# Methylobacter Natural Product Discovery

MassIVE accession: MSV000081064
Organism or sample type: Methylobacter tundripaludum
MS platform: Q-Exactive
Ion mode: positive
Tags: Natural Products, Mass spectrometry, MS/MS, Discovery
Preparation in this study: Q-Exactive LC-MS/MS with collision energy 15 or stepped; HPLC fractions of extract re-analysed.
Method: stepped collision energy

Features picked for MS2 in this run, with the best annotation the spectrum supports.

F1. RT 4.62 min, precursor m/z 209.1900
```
55.0547=0.009 (C4H7+)
57.0703=0.066 (C4H9+)
59.0496=0.020 (C3H7O+)
69.0702=0.018 (C5H9+)
71.0858=0.011 (C5H11+)
81.0700=0.012 (C6H9+)
83.0493=0.017 (C5H7O+)
83.0856=0.068 (C6H11+)
85.0649=0.014 (C5H9O+)
85.1013=0.110 (C6H13+)
93.0699=0.019 (C7H9+)
95.0855=0.088 (C7H11+)
97.0648=0.017 (C6H9O+)
97.1012=0.013 (C7H13+)
107.0855=0.061 (C8H11+)
109.1012=0.061 (C8H13+)
111.0804=0.038 (C7H11O+ loss of C7H14)
121.1012=0.039 (C9H13+ loss of C5H12O)
123.1168=0.014 (C9H15+ loss of C5H10O)
125.0961=0.092 (C8H13O+ loss of C6H12)
135.1168=0.116 (C10H15+ loss of C4H10O)
139.1117=0.015 (C9H15O+ loss of C5H10)
149.1326=0.016 (C11H17+ loss of C3H8O)
151.1482=0.015 (C11H19+ loss of C3H6O)
153.1274=0.102 (C10H17O+ loss of C4H8)
167.1431=0.078 (C11H19O+ loss of C3H6)
191.1794=0.029 (C14H23+ loss of H2O)
209.1900=1.000 (precursor)
```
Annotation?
Ion formula C14H25O+; adduct and structure open.

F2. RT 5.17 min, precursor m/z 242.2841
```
57.0703=0.342 (C4H9+)
71.0858=0.287 (C5H11+)
85.1012=0.184 (C6H13+)
99.1167=0.006
242.2840=1.000 (precursor)
```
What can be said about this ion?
Ion formula C16H36N+; adduct and structure open.

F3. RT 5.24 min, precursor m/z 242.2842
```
57.0704=0.245 (C4H9+)
71.0858=0.202 (C5H11+)
85.1013=0.132 (C6H13+)
99.1169=0.006
242.2843=1.000 (precursor)
```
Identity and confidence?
Ion formula C16H36N+; adduct and structure open.

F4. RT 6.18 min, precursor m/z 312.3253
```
57.0704=0.013 (C4H9+)
60.0812=0.030 (C3H10N+)
71.0858=0.007 (C5H11+)
72.0447=0.005 (C3H6NO+)
116.1071=0.009 (C6H14NO+)
312.3256=1.000 (precursor)
```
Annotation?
Ion C20H42NO+, likely [M+H]+ of C20H41NO; structure open.

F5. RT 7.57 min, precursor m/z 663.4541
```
57.0704=0.272 (C4H9+)
147.1169=0.035
251.0466=0.025
307.1086=0.017
327.0779=0.336 (C18H16O4P+)
383.1409=0.499 (C22H24O4P+)
439.2035=0.503 (C26H32O4P+)
447.3468=0.011
495.2660=1.000 (C30H40O4P+)
551.3286=0.383 (C34H48O4P+)
607.3915=0.370 (C38H56O4P+ loss of C4H8)
663.4542=0.979 (precursor)
```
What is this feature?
Ion formula C42H64O4P+; adduct and structure open.
